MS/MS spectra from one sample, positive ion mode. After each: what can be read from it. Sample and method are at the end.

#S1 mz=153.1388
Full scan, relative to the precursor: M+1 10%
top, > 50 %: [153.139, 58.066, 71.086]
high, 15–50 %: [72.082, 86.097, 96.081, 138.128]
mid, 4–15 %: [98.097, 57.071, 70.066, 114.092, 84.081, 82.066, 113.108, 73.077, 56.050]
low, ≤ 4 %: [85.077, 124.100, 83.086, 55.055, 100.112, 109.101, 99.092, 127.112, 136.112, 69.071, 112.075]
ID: Ion formula C9H17N2+; adduct and structure open. RT = 0.1 min CE 30.
Peaks:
153.139 C9H17N2+ precursor
113.108 C6H13N2+ loss of C3H4
98.097 C6H12N+ loss of C3H5N
96.081 C6H10N+ loss of C3H7N
86.097 C5H12N+ loss of C4H5N
85.077 C4H9N2+ loss of C5H8
84.081 C5H10N+ loss of C4H7N
83.086 C6H11+ loss of C3H6N2
82.066 C5H8N+ loss of C4H9N
73.077 C3H9N2+ loss of C6H8
72.082 C4H10N+ loss of C5H7N
71.086 C5H11+ loss of C4H6N2
70.066 C4H8N+ loss of C5H9N
58.066 C3H8N+ loss of C6H9N
57.071 C4H9+ loss of C5H8N2
56.050 C3H6N+ loss of C6H11N
55.055 C4H7+ loss of C5H10N2

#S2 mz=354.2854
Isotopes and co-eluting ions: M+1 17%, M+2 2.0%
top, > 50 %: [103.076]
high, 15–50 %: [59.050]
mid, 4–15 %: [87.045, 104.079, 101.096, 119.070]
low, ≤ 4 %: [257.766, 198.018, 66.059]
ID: Ion C17H40NO6+, likely [M+NH4]+ of C17H36O6; structure open. Likely class: Organooxygen compounds. RT = 0.2 min CE 30.
Peaks:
119.070 C5H11O3+
103.076 C5H11O2+
101.096 C6H13O+
87.045 C4H7O2+
59.050 C3H7O+
Ranked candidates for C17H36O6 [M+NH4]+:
CCCCOCCOCCOCOCCOCCOCCCC 40%
none of these 60%

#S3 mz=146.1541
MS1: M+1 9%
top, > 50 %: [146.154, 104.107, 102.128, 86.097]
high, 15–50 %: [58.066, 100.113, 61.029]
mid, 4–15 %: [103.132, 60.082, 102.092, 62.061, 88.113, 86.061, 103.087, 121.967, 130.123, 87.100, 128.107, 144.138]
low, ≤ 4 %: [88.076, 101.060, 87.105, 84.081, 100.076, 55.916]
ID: Ion formula C8H20NO+; adduct and structure open. Likely class: Organonitrogen compounds. RT = 0.3 min CE 30.
Peaks:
146.154 C8H20NO+ precursor
130.123 C7H16NO+ loss of CH4
104.107 C5H14NO+ loss of C3H6
102.128 C6H16N+ loss of C2H4O
102.092 C5H12NO+ loss of C3H8
100.113 C6H14N+ loss of C2H6O
88.113 C5H14N+ loss of C3H6O
88.076 C4H10NO+ loss of C4H10
86.097 C5H12N+ loss of C3H8O
84.081 C5H10N+ loss of C3H10O
62.061 C2H8NO+ loss of C6H12
60.082 C3H10N+ loss of C5H10O
58.066 C3H8N+ loss of C5H12O

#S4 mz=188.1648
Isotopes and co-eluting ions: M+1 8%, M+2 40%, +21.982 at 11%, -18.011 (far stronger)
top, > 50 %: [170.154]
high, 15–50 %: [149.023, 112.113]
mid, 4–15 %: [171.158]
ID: Ion formula C10H22NO2+; adduct and structure open. RT = 0.3 min CE 30.
Peaks:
170.154 C10H20NO+ loss of H2O
112.113 C7H14N+ loss of C3H8O2

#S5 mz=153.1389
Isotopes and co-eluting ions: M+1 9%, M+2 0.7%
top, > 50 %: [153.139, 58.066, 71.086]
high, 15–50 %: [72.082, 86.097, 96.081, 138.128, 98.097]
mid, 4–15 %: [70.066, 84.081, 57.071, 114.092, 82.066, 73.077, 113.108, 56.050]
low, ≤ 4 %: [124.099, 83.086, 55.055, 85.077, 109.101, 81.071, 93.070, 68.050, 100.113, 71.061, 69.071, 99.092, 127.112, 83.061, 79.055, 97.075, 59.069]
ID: Ion formula C9H17N2+; adduct and structure open. RT = 0.3 min CE 30.
Peaks:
153.139 C9H17N2+ precursor
113.108 C6H13N2+ loss of C3H4
98.097 C6H12N+ loss of C3H5N
96.081 C6H10N+ loss of C3H7N
86.097 C5H12N+ loss of C4H5N
84.081 C5H10N+ loss of C4H7N
82.066 C5H8N+ loss of C4H9N
73.077 C3H9N2+ loss of C6H8
72.082 C4H10N+ loss of C5H7N
71.086 C5H11+ loss of C4H6N2
70.066 C4H8N+ loss of C5H9N
58.066 C3H8N+ loss of C6H9N
57.071 C4H9+ loss of C5H8N2
56.050 C3H6N+ loss of C6H11N

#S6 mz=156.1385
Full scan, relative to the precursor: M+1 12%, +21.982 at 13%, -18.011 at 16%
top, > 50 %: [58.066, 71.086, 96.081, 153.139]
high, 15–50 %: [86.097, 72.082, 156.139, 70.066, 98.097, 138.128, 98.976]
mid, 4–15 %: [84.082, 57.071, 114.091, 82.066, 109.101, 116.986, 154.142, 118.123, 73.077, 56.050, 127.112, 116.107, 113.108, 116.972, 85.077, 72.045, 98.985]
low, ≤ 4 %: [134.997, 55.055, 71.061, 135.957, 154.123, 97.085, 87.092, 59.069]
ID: Ion C9H18NO+, likely [M+H]+ of C9H17NO; structure open. RT = 0.3 min CE 30.
Peaks:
156.139 C9H18NO+ precursor
138.128 C9H16N+ loss of H2O
127.112 C8H15O+ loss of CH3N
118.123 C6H16NO+ loss of C3H2
116.107 C6H14NO+ loss of C3H4
114.091 C6H12NO+ loss of C3H6
109.101 C8H13+ loss of CH5NO
98.097 C6H12N+ loss of C3H6O
96.081 C6H10N+ loss of C3H8O
86.097 C5H12N+ loss of C4H6O
84.082 C5H10N+ loss of C4H8O
82.066 C5H8N+ loss of C4H10O
72.082 C4H10N+ loss of C5H8O
72.045 C3H6NO+ loss of C6H12
71.086 C5H11+ loss of C4H7NO
70.066 C4H8N+ loss of C5H10O
58.066 C3H8N+ loss of C6H10O
57.071 C4H9+ loss of C5H9NO
56.050 C3H6N+

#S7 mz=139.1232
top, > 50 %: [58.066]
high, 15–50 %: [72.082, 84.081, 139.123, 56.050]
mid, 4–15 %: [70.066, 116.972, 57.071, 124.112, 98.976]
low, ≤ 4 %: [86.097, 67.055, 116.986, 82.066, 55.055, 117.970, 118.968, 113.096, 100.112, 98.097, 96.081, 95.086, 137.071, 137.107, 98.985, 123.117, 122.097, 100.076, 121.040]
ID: Ion formula C8H15N2+; adduct and structure open. RT = 0.4 min CE 30.
Peaks:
139.123 C8H15N2+ precursor
84.081 C5H10N+ loss of C3H5N
72.082 C4H10N+ loss of C4H5N
70.066 C4H8N+ loss of C4H7N
58.066 C3H8N+ loss of C5H7N
57.071 C4H9+ loss of C4H6N2
56.050 C3H6N+ loss of C5H9N

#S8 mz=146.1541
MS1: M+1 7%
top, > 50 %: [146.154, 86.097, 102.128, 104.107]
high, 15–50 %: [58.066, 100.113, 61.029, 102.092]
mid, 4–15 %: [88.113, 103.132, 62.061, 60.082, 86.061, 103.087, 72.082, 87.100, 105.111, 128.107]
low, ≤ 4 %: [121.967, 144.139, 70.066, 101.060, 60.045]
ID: Ion formula C8H20NO+; adduct and structure open. Likely class: Organonitrogen compounds. RT = 0.4 min CE 30.
Peaks:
146.154 C8H20NO+ precursor
104.107 C5H14NO+ loss of C3H6
102.128 C6H16N+ loss of C2H4O
102.092 C5H12NO+ loss of C3H8
100.113 C6H14N+ loss of C2H6O
88.113 C5H14N+ loss of C3H6O
86.097 C5H12N+ loss of C3H8O
72.082 C4H10N+ loss of C4H10O
70.066 C4H8N+ loss of C4H12O
62.061 C2H8NO+ loss of C6H12
60.082 C3H10N+ loss of C5H10O
60.045 C2H6NO+ loss of C6H14
58.066 C3H8N+ loss of C5H12O

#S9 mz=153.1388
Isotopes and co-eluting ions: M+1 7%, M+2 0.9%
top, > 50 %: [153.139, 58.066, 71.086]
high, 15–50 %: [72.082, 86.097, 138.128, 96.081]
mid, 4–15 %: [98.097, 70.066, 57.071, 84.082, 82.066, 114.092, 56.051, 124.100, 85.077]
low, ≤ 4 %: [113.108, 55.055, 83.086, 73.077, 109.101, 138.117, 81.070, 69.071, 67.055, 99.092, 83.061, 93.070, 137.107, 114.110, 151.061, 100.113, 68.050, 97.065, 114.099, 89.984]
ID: Ion formula C9H17N2+; adduct and structure open. RT = 0.5 min CE 30.
Peaks:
153.139 C9H17N2+ precursor
113.108 C6H13N2+ loss of C3H4
98.097 C6H12N+ loss of C3H5N
96.081 C6H10N+ loss of C3H7N
86.097 C5H12N+ loss of C4H5N
85.077 C4H9N2+ loss of C5H8
84.082 C5H10N+ loss of C4H7N
83.086 C6H11+ loss of C3H6N2
82.066 C5H8N+ loss of C4H9N
72.082 C4H10N+ loss of C5H7N
71.086 C5H11+ loss of C4H6N2
70.066 C4H8N+ loss of C5H9N
58.066 C3H8N+ loss of C6H9N
57.071 C4H9+ loss of C5H8N2
56.051 C3H6N+ loss of C6H11N
55.055 C4H7+ loss of C5H10N2

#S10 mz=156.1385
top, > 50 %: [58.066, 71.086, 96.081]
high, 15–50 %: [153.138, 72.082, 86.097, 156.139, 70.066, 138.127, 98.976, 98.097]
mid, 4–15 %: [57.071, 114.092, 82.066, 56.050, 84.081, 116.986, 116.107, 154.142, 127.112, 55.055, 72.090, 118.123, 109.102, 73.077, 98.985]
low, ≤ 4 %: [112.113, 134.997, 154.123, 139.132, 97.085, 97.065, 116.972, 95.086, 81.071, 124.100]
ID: Ion C9H18NO+, likely [M+H]+ of C9H17NO; structure open. RT = 0.5 min CE 30.
Peaks:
156.139 C9H18NO+ precursor
138.127 C9H16N+ loss of H2O
127.112 C8H15O+ loss of CH3N
118.123 C6H16NO+ loss of C3H2
116.107 C6H14NO+ loss of C3H4
114.092 C6H12NO+ loss of C3H6
109.102 C8H13+ loss of CH5NO
98.097 C6H12N+ loss of C3H6O
96.081 C6H10N+ loss of C3H8O
86.097 C5H12N+ loss of C4H6O
84.081 C5H10N+ loss of C4H8O
82.066 C5H8N+ loss of C4H10O
72.082 C4H10N+ loss of C5H8O
71.086 C5H11+ loss of C4H7NO
70.066 C4H8N+ loss of C5H10O
58.066 C3H8N+ loss of C6H10O
57.071 C4H9+ loss of C5H9NO
56.050 C3H6N+
55.055 C4H7+

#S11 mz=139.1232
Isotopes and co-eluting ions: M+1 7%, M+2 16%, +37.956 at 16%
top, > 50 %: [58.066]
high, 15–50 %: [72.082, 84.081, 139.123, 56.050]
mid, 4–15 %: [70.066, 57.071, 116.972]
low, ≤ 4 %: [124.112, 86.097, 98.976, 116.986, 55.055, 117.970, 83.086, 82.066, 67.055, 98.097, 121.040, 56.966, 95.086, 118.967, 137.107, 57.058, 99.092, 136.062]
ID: Ion formula C8H15N2+; adduct and structure open. RT = 0.5 min CE 30.
Peaks:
139.123 C8H15N2+ precursor
84.081 C5H10N+ loss of C3H5N
72.082 C4H10N+ loss of C4H5N
70.066 C4H8N+ loss of C4H7N
58.066 C3H8N+ loss of C5H7N
57.071 C4H9+ loss of C4H6N2
56.050 C3H6N+ loss of C5H9N

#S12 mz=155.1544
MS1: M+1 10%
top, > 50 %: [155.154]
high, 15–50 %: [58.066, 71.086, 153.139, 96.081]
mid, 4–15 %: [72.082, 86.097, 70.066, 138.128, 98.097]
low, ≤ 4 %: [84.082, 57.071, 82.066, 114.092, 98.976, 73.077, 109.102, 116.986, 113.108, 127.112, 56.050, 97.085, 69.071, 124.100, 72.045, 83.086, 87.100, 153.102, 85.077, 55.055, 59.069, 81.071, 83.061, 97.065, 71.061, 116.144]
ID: Ion formula C9H19N2+; adduct and structure open. RT = 0.6 min CE 30.
Peaks:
155.154 C9H19N2+ precursor
138.128 C9H16N+ loss of NH3
113.108 C6H13N2+ loss of C3H6
109.102 C8H13+ loss of CH6N2
98.097 C6H12N+ loss of C3H7N
96.081 C6H10N+ loss of C3H9N
86.097 C5H12N+ loss of C4H7N
84.082 C5H10N+ loss of C4H9N
82.066 C5H8N+ loss of C4H11N
73.077 C3H9N2+ loss of C6H10
72.082 C4H10N+ loss of C5H9N
71.086 C5H11+ loss of C4H8N2
70.066 C4H8N+ loss of C5H11N
69.071 C5H9+ loss of C4H10N2
58.066 C3H8N+ loss of C6H11N
57.071 C4H9+ loss of C5H10N2
56.050 C3H6N+ loss of C6H13N

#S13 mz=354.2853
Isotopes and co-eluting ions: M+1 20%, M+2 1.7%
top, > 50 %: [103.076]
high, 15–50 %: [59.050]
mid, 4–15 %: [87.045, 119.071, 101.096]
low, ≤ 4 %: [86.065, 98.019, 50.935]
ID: Ion C17H40NO6+, likely [M+NH4]+ of C17H36O6; structure open. Likely class: Organooxygen compounds. RT = 0.6 min CE 30.
Peaks:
119.071 C5H11O3+
103.076 C5H11O2+
101.096 C6H13O+
87.045 C4H7O2+
59.050 C3H7O+
Ranked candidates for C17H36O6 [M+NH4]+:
CCCCOCCOCCOCOCCOCCOCCCC 41%
none of these 59%

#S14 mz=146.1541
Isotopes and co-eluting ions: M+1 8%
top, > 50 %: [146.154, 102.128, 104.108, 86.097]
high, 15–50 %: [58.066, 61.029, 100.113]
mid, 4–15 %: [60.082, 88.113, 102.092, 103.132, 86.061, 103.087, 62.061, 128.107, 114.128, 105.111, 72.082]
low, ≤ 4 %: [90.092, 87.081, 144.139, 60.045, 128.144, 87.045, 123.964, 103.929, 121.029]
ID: Ion formula C8H20NO+; adduct and structure open. RT = 0.6 min CE 30.
Peaks:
146.154 C8H20NO+ precursor
128.144 C8H18N+ loss of H2O
114.128 C7H16N+ loss of CH4O
104.108 C5H14NO+ loss of C3H6
102.128 C6H16N+ loss of C2H4O
102.092 C5H12NO+ loss of C3H8
100.113 C6H14N+ loss of C2H6O
90.092 C4H12NO+ loss of C4H8
88.113 C5H14N+ loss of C3H6O
87.081 C5H11O+ loss of C3H9N
86.097 C5H12N+ loss of C3H8O
72.082 C4H10N+ loss of C4H10O
62.061 C2H8NO+ loss of C6H12
60.082 C3H10N+ loss of C5H10O
60.045 C2H6NO+ loss of C6H14
58.066 C3H8N+ loss of C5H12O

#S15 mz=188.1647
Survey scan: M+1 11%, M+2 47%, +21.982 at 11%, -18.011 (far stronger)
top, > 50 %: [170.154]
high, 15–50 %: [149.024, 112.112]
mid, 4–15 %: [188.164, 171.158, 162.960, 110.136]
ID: Ion formula C10H22NO2+; adduct and structure open. RT = 0.7 min CE 30.
Peaks:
188.164 C10H22NO2+ precursor
170.154 C10H20NO+ loss of H2O
112.112 C7H14N+ loss of C3H8O2

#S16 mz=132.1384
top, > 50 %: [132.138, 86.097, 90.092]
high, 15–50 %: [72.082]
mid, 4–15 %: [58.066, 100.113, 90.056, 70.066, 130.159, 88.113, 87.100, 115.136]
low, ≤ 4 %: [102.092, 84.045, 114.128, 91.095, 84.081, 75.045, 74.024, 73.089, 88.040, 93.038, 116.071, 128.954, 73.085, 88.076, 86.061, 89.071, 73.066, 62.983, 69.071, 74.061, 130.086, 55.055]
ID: Ion formula C7H18NO+; adduct and structure open. Likely class: Organonitrogen compounds. RT = 1.2 min CE 30.
Peaks:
132.138 C7H18NO+ precursor
100.113 C6H14N+ loss of CH4O
90.092 C4H12NO+ loss of C3H6
88.113 C5H14N+ loss of C2H4O
86.097 C5H12N+ loss of C2H6O
72.082 C4H10N+ loss of C3H8O
70.066 C4H8N+ loss of C3H10O
58.066 C3H8N+ loss of C4H10O
Ranked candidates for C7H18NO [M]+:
hydroxy-methyl-dipropylazanium, CCC[N+](C)(O)CCC 16%
2-hydroxyethyl-dimethyl-propylazanium, CCC[N+](C)(C)CCO 9%
none of these 75%

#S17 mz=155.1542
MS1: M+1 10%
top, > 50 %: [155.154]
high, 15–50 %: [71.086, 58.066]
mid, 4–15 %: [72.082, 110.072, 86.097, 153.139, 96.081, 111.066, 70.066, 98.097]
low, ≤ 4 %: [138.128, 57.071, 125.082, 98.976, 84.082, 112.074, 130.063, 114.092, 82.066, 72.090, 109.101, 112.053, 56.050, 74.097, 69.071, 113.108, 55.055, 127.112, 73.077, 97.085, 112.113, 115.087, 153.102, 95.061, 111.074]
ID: Ion formula C9H19N2+; adduct and structure open. RT = 1.2 min CE 30.
Peaks:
155.154 C9H19N2+ precursor
138.128 C9H16N+ loss of NH3
109.101 C8H13+ loss of CH6N2
98.097 C6H12N+ loss of C3H7N
96.081 C6H10N+ loss of C3H9N
86.097 C5H12N+ loss of C4H7N
84.082 C5H10N+ loss of C4H9N
82.066 C5H8N+ loss of C4H11N
74.097 C4H12N+ loss of C5H7N
72.082 C4H10N+ loss of C5H9N
71.086 C5H11+ loss of C4H8N2
70.066 C4H8N+ loss of C5H11N
69.071 C5H9+ loss of C4H10N2
58.066 C3H8N+ loss of C6H11N
57.071 C4H9+ loss of C5H10N2
56.050 C3H6N+ loss of C6H13N

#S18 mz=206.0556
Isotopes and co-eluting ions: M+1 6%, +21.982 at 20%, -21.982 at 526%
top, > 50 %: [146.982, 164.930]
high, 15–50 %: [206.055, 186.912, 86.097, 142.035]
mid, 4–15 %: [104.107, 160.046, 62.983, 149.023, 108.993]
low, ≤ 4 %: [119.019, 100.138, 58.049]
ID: C5H14NO4P, seen as [M+Na]+; assigned to Phosphocholine, C[N+](C)(C)CCOP(=O)([O-])O. RT = 1.3 min CE 30.
Peaks:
206.055 C5H14NNaO4P+ precursor
146.982 C2H5NaO4P+ loss of C3H9N
104.107 C5H14NO+ choline
86.097 C5H12N+
Ranked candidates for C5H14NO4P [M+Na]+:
Phosphocholine, C[N+](C)(C)CCOP(=O)([O-])O 94%
none of these 6%

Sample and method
Sample origin: Homo sapiens
Mass spectrometer: Thermo Q Exactive Orbitrap
Genotype: IFITM3 overexpression
Strain: THP1
Material: cultured cells
Sample: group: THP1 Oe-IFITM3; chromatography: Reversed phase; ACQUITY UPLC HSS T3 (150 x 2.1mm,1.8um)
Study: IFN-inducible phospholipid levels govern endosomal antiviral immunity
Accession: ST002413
